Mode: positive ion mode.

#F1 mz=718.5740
strong (>30%): 184.0742 [C5H15NO4P+] 549.4854 577.5565 [C38H73O3+]
medium (5-30%): 195.0019 237.2213 [C16H29O+] 308.3000 313.2748 [C19H37O3+] 550.4915 575.5070 578.5568 579.5668
weak (<5%): 83.0871 86.0965 95.0854 [C7H11+] 99.1185 113.1341 124.9990 [C2H6O4P+] 135.1174 155.1807 185.0766 551.5118 576.5063
Result: Precursor ion composition C40H81NO7P+; no structure assigned. It comes off at 6.2 min.

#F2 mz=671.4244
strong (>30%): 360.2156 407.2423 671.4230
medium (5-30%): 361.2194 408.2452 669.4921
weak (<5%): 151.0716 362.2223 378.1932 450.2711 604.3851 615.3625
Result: No annotation. It comes off at 6.3 min.

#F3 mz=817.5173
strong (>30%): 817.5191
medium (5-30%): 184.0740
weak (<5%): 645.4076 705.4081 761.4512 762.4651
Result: No annotation. It comes off at 6.7 min.

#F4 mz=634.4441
strong (>30%): 493.4254 [C31H57O4+]
medium (5-30%): 191.1801 [C14H23+] 211.2052 [C14H27O+] 494.4263 495.4290
weak (<5%): 93.0699 95.0856 [C7H11+] 97.0929 109.0982 121.1017 135.1183 137.1314 209.1902 [C14H25O+] 252.2321 [C16H30NO+] 254.2470 257.2139 283.2257 285.2389
Result: Lipid: PE 28:1 (C33H64NO8P, [M+H]+). It comes off at 6.9 min.

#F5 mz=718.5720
strong (>30%): 184.0735 [C5H15NO4P+] 195.0030 549.4876 [C35H65O4+] 577.5266 577.5538 578.5550
medium (5-30%): 85.1016 [C6H13+] 95.0854 [C7H11+] 97.1025 219.2144 239.2395 265.2510 308.2934 311.2562 313.2693 325.2765 339.2919 523.4703 550.4899 563.5026 [C36H67O4+] 575.5013 579.5342 [C37H71O4+]
weak (<5%): 71.0874 109.1012 [C8H13+] 111.1177 [C8H15+] 113.1327 [C8H17+] 169.1931 576.5200
Result: The ion is best explained as C40H81NO7P+. It comes off at 6.9 min.

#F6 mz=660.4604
strong (>30%): 519.4409 [C33H59O4+]
medium (5-30%): 109.1003 135.1165 [C10H15+] 219.2107 [C16H27+] 279.1562 280.2641 [C18H34NO+] 520.4456 521.4404 523.4695 607.3475
weak (<5%): 95.0875 125.0969 137.1339 138.0644 149.1326 164.0085 191.1806 252.2342 284.2289 307.0796 311.2592 [C19H35O3+] 317.1400 [C18H21O5+] 551.3301 608.3552 657.3608
Result: Fragments are those of a phosphatidylethanolamine. Mass fits PE 30:2, C35H66NO8P, as [M+H]+. It comes off at 6.9 min.

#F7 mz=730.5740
strong (>30%): 184.0741 [C5H15NO4P+] 589.5546 [C39H73O3+] 591.5357 [C38H71O4+]
medium (5-30%): 97.1010 [C7H13+] 308.2925 590.5607 592.5383
weak (<5%): 83.0869 95.0873 111.1174 125.0012 135.1176 185.0752 239.2379 282.2791 563.4974 575.5052 593.5417
Result: Composition C41H81NO7P+; not identified further. Likely class: Glycerophospholipids. It comes off at 7.0 min.

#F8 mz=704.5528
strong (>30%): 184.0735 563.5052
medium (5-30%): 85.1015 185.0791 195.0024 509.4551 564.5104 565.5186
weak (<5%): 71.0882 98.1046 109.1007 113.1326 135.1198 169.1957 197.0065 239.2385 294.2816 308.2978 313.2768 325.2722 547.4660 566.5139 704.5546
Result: Not annotated. It comes off at 7.0 min.

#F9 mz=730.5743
strong (>30%): 184.0735 [C5H15NO4P+] 589.5546 [C39H73O3+] 591.5338 [C38H71O4+]
medium (5-30%): 97.1017 [C7H13+] 185.0787 590.5607 592.5356
weak (<5%): 83.0863 86.0967 95.0853 109.1010 111.1181 124.9998 239.2414 307.2982 308.2921 322.3111 593.5394
Result: Composition C41H81NO7P+; not identified further. Likely class: Glycerophospholipids. It comes off at 7.0 min.

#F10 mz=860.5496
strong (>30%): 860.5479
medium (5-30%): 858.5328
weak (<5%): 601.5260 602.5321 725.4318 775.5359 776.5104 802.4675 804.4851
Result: Unknown. It comes off at 7.0 min.

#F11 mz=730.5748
strong (>30%): 184.0735 [C5H15NO4P+] 589.5541 [C39H73O3+] 591.5317
medium (5-30%): 111.1157 185.0767 308.2961 [C20H38NO+] 590.5583 592.5361
weak (<5%): 83.0862 [C6H11+] 86.0973 97.1020 109.1031 123.1176 125.1315 195.0039 239.2360 265.2538 322.3076 593.5462
Result: Best ion formula, uncertain: C41H81NO7P+. It comes off at 7.0 min.

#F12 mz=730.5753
strong (>30%): 184.0734 [C5H15NO4P+] 589.5549 [C39H73O3+] 591.5346 [C38H71O4+]
medium (5-30%): 590.5603 592.5390
weak (<5%): 83.0868 95.0871 97.1009 111.1182 123.1168 124.9993 185.0781 307.2989 308.2925 313.2749 563.5073 575.5081 593.5372
Result: Composition C41H81NO7P+; not identified further. It comes off at 7.1 min.

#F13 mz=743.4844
strong (>30%): 195.0029 [C3H9NaO6P+]
medium (5-30%): 184.0736 [C9H12O4+•] 549.4863 [C33H66NaO4+] 550.4885 571.4694 [C35H64NaO4+] 603.5421 743.4832 [precursor]
weak (<5%): 95.0876 135.1163 164.0073 196.0067 239.2357 265.2482 413.2136 551.4957 572.4634 575.4992 577.5529 604.5379 605.5403 698.5224 741.5741
Result: Ion C38H73NaO10P+, likely [M+Na]+ of C38H73O10P; structure open. It comes off at 7.2 min.

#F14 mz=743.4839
strong (>30%): 195.0030 [C3H9NaO6P+]
medium (5-30%): 109.1013 [C8H13+] 184.0742 [C9H12O4+•] 549.4904 [C35H65O4+] 550.4891 571.4762 603.5570 743.4893 [precursor]
weak (<5%): 85.1016 121.1016 123.1169 164.0086 176.9892 196.0126 437.1957 551.4874 572.4786 604.5624 697.5206 698.5265 740.5598 741.5643
Result: Ion C38H73NaO10P+, likely [M+Na]+ of C38H73O10P; structure open. It comes off at 7.3 min.

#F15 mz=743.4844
strong (>30%): 195.0031 [C3H9NaO6P+]
medium (5-30%): 184.0740 [C9H12O4+•] 549.4910 550.4861 571.4695 [C35H64NaO4+] 697.5114 743.4825
weak (<5%): 120.9651 164.0074 176.9942 185.0768 196.0068 237.2232 284.8189 487.2296 551.4962 572.4713 575.5250 577.5167 603.5378 740.4606 741.4784 741.5518
Result: Ion C38H73NaO10P+, likely [M+Na]+ of C38H73O10P; structure open. It comes off at 7.3 min.

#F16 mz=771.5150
strong (>30%): 195.0034 [C3H9NaO6P+]
medium (5-30%): 184.0727 269.0844 577.5187 578.5250 599.4940 771.5159 [precursor]
weak (<5%): 176.9924 196.0037 315.0895 333.0988 361.1707 371.1497 417.2226 445.2210 492.3116 515.2769 575.5085 600.4988 603.5338 769.4939
Result: Ion C40H77NaO10P+, likely [M+Na]+ of C40H77O10P; structure open. Likely class: Glycerophospholipids. It comes off at 7.3 min.

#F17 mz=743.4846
strong (>30%): 195.0029 [C3H9NaO6P+]
medium (5-30%): 184.0748 196.0081 549.4888 [C35H65O4+] 550.4885 571.4675 603.5697 697.5137 743.4877 [precursor]
weak (<5%): 95.0859 [C7H11+] 97.1023 120.9650 239.2390 509.4553 551.5019 [C33H68NaO4+] 572.4857 573.4688 590.4862 604.5347 605.5504
Result: Ion C38H73NaO10P+, likely [M+Na]+ of C38H73O10P; structure open. It comes off at 7.3 min.

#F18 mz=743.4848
strong (>30%): 195.0026 [C3H9NaO6P+]
medium (5-30%): 184.0737 [C9H12O4+•] 549.4841 [C33H66NaO4+] 550.4867 603.5428 743.4831 [precursor]
weak (<5%): 85.1013 95.0867 121.1027 123.1148 164.0104 196.0092 197.0074 507.2777 551.4961 571.4695 [C35H64NaO4+] 575.5106 577.5513 604.5797 697.5228
Result: Ion C38H73NaO10P+, likely [M+Na]+ of C38H73O10P; structure open. It comes off at 7.3 min.

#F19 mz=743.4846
strong (>30%): 195.0025 [C3H9NaO6P+]
medium (5-30%): 184.0736 [C9H12O4+•] 549.4914 550.4886 571.4689 [C35H64NaO4+] 603.5577 743.4854 [precursor]
weak (<5%): 120.9660 123.1156 164.0100 176.9912 198.9753 551.4996 589.4916 604.5406 740.4509 740.5031 741.5579
Result: Ion C38H73NaO10P+, likely [M+Na]+ of C38H73O10P; structure open. It comes off at 7.4 min.

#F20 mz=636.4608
strong (>30%): 495.4426 [C31H59O4+] 496.4453
medium (5-30%): 183.1750 [C12H23O+] 211.2064 [C14H27O+] 254.2493 285.2417 493.4225 497.4442 633.4531 634.4539
weak (<5%): 95.0864 [C7H11+] 109.1013 494.4296
Result: [M+H]+ of PE 28:0, C33H66NO8P (rule-based lipid annotation). Sum composition; the individual chains are not resolved. It comes off at 7.5 min.

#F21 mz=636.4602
strong (>30%): 495.4404 [C31H59O4+] 496.4464
medium (5-30%): 95.0867 [C7H11+] 109.1019 [C8H13+] 123.1168 [C9H15+] 211.2053 [C14H27O+] 254.2474 [C16H32NO+] 285.2457 313.1815 [C20H25O3+] 553.3926 633.4492
weak (<5%): 81.0707 85.1007 111.1180 183.1718 497.4486 554.3926 634.4663
Result: PE 28:0, C33H66NO8P, [M+H]+; phosphatidylethanolamine by its class-specific fragments. It comes off at 7.5 min.

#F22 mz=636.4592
strong (>30%): 313.1804 [C20H25O3+] 495.4417 [C31H59O4+] 496.4478 553.3917 [C31H56NO5P+•]
medium (5-30%): 95.0863 [C7H11+] 109.1007 [C8H13+] 211.2051 [C14H27O+] 254.2494 263.1953 314.1827 497.4456 554.3949 633.4565 634.4654
weak (<5%): 85.1016 [C6H13+] 111.1240 123.1156 137.1333 239.2364 285.2450 315.1745 633.6779
Result: phosphatidylethanolamine; PE 28:0; C33H66NO8P; [M+H]+. Only the total of carbons and double bonds is known. It comes off at 7.6 min.

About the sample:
Organism or sample type: Akkermansia muciniphila
Acquired on: impact HD
Sample metadata: extract: methanol-water (4:1)
Project: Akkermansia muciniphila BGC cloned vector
